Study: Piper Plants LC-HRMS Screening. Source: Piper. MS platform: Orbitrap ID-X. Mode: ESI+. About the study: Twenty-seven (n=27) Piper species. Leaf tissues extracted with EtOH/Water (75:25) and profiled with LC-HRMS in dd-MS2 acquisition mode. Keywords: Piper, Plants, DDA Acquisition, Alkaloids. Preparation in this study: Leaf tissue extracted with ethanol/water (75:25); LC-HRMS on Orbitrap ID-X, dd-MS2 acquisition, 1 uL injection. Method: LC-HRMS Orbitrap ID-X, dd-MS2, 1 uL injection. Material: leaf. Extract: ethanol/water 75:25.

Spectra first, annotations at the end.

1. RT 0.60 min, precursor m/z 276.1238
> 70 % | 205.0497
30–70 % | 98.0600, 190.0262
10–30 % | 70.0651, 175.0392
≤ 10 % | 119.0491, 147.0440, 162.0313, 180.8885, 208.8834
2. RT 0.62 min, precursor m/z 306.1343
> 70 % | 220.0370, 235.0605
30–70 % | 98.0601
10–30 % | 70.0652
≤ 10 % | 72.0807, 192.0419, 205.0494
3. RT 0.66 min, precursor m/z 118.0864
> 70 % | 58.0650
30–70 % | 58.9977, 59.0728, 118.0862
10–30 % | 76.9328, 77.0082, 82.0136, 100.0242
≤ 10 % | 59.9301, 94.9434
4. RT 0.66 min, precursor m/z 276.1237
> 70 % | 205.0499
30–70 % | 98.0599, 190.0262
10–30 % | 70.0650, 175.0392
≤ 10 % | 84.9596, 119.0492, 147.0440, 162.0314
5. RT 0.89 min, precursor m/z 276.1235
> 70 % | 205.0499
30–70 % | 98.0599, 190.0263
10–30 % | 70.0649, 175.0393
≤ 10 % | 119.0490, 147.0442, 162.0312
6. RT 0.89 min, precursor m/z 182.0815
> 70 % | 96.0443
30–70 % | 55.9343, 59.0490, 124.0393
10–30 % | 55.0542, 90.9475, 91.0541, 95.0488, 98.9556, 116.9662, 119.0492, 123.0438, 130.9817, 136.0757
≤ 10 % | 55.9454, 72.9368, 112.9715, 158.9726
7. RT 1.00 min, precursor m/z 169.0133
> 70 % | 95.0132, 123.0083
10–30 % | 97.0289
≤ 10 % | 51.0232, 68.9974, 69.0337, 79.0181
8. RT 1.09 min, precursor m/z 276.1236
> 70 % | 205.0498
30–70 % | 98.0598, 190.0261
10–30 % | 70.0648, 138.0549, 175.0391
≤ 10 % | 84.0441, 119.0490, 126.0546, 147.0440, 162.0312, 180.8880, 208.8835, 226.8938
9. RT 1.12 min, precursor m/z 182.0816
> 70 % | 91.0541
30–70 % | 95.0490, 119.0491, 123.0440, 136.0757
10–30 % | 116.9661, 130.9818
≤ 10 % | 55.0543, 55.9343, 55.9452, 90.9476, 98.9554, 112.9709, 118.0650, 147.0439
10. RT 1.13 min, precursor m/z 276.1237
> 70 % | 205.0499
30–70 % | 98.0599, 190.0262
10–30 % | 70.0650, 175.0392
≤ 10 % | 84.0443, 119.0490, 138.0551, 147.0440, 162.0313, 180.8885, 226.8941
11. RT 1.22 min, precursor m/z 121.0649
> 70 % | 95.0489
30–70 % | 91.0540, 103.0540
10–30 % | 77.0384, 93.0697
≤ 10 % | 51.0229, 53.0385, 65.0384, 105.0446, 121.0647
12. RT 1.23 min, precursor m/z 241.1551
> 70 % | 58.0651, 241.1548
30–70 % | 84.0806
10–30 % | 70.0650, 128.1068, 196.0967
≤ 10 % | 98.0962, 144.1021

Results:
1 (276.1238): C15H18NO4+; most likely C15H17NO4 as [M+H]+. No structure assigned.
Chance of each structure for C15H17NO4 [M+H]+: COc1cc2c(cc1C=CC(=O)N1CCCC1)OCO2: 0.49 | COc1cc(C=CC(=O)N2CCCC2)cc2c1OCO2: 0.05 | not listed: 0.46
Peak assignments: 70.0651 C4H8N+ | 98.0600 C5H8NO+ | 119.0491 C8H7O+ | 147.0440 C9H7O2+ | 175.0392 C10H7O3+ | 190.0262 C10H6O4+• | 205.0497 C11H9O4+
2 (306.1343): Composition C16H20NO5+; not identified further.
Peak assignments: 70.0652 C4H8N+ | 72.0807 C4H10N+ | 98.0601 C5H8NO+ | 220.0370 C11H8O5+• | 235.0605 C12H11O5+
3 (118.0864): Composition C5H12NO2+; not identified further. Likely class: Carboxylic acids and derivatives.
Peak assignments: 58.0650 C3H8N+ | 118.0862 precursor
4 (276.1237): C15H18NO4+; most likely C15H17NO4 as [M+H]+. No structure assigned.
Chance of each structure for C15H17NO4 [M+H]+: COc1cc2c(cc1C=CC(=O)N1CCCC1)OCO2: 0.49 | COc1cc(C=CC(=O)N2CCCC2)cc2c1OCO2: 0.05 | not listed: 0.46
Peak assignments: 70.0650 C4H8N+ | 98.0599 C5H8NO+ | 147.0440 C9H7O2+ | 175.0392 C10H7O3+ | 190.0262 C10H6O4+• | 205.0499 C11H9O4+
5 (276.1235): C15H18NO4+; most likely C15H17NO4 as [M+H]+. No structure assigned.
Chance of each structure for C15H17NO4 [M+H]+: COc1cc2c(cc1C=CC(=O)N1CCCC1)OCO2: 0.49 | COc1cc(C=CC(=O)N2CCCC2)cc2c1OCO2: 0.05 | not listed: 0.46
Peak assignments: 70.0649 C4H8N+ | 98.0599 C5H8NO+ | 147.0442 C9H7O2+ | 175.0393 C10H7O3+ | 190.0263 C10H6O4+• | 205.0499 C11H9O4+
6 (182.0815): C9H12NO3+; most likely C9H11NO3 as [M+H]+. No structure assigned.
Peak assignments: 55.0542 C4H7+ | 59.0490 C3H7O+ | 91.0541 C7H7+ | 95.0488 C6H7O+ | 96.0443 C5H6NO+ | 119.0492 C8H7O+ | 123.0438 C7H7O2+ | 124.0393 C6H6NO2+ | 136.0757 C8H10NO+
7 (169.0133): C7H5O5+; most likely C7H4O5 as [M+H]+. No structure assigned.
Chance of each structure for C7H4O5 [M+H]+: 3-(2,5-dioxofuran-3-yl)prop-2-enoic acid, O=C(O)C=CC1=CC(=O)OC1=O: 0.19 | 6-formyl-4-oxopyran-2-carboxylic acid, O=Cc1cc(=O)cc(C(=O)O)o1: 0.06 | O=Cc1cc(C(=O)O)oc(=O)c1 (in silico): 0.05 | O=Cc1ccc(C(=O)O)oc1=O (in silico): 0.03 | not listed: 0.67
Peak assignments: 51.0232 C4H3+ | 68.9974 C3HO2+ | 69.0337 C4H5O+ | 79.0181 C5H3O+ | 95.0132 C5H3O2+ | 97.0289 C5H5O2+
8 (276.1236): C15H18NO4+; most likely C15H17NO4 as [M+H]+. No structure assigned.
Chance of each structure for C15H17NO4 [M+H]+: COc1cc2c(cc1C=CC(=O)N1CCCC1)OCO2: 0.49 | COc1cc(C=CC(=O)N2CCCC2)cc2c1OCO2: 0.05 | not listed: 0.46
Peak assignments: 70.0648 C4H8N+ | 84.0441 C4H6NO+ | 98.0598 C5H8NO+ | 119.0490 C8H7O+ | 138.0549 C7H8NO2+ | 147.0440 C9H7O2+ | 175.0391 C10H7O3+ | 190.0261 C10H6O4+• | 205.0498 C11H9O4+
9 (182.0816): [M+H]+, C9H11NO3, O=C(O)C(N)Cc1ccc(O)cc1, Tyrosine [level 2]. Compound class: Organic acids and derivatives > Carboxylic acids and derivatives.
Peak assignments: 91.0541 C7H7+ benzyl/tropylium | 95.0490 C6H7O+ (piece *c1ccc(O)cc1) | 118.0650 C8H8N+ | 119.0491 C8H7O+ | 123.0440 C7H7O2+ | 136.0757 C8H10NO+ tyrosine immonium | 147.0439 C9H7O2+
10 (276.1237): C15H18NO4+; most likely C15H17NO4 as [M+H]+. No structure assigned.
Chance of each structure for C15H17NO4 [M+H]+: COc1cc2c(cc1C=CC(=O)N1CCCC1)OCO2: 0.49 | COc1cc(C=CC(=O)N2CCCC2)cc2c1OCO2: 0.05 | not listed: 0.46
Peak assignments: 70.0650 C4H8N+ | 98.0599 C5H8NO+ | 138.0551 C7H8NO2+ | 147.0440 C9H7O2+ | 175.0392 C10H7O3+ | 190.0262 C10H6O4+• | 205.0499 C11H9O4+
11 (121.0649): Composition C8H9O+; not identified further. Possibly formed in the source.
Peak assignments: 51.0229 C4H3+ | 53.0385 C4H5+ | 65.0384 C5H5+ | 77.0384 C6H5+ | 91.0540 C7H7+ | 93.0697 C7H9+ | 95.0489 C6H7O+ | 103.0540 C8H7+ | 121.0647 precursor
12 (241.1551): Composition C12H21N2O3+; not identified further. Likely class: Carboxylic acids and derivatives.
Chance of each structure: N,N-dimethyl-prolyl-proline, C[N+]1(C)CCCC1C(=O)N1CCCC1C(=O)O as [M]+: 0.30 | CN(C)CCC=CC(=O)N1CCCC1C(=O)O as [M+H]+ (in silico): 0.03 | not listed: 0.67
Peak assignments: 58.0651 C3H8N+ | 70.0650 C4H8N+ | 84.0806 C5H10N+ | 98.0962 C6H12N+ | 128.1068 C7H14NO+ | 144.1021 C7H14NO2+ | 196.0967 C10H14NO3+ | 241.1548 precursor
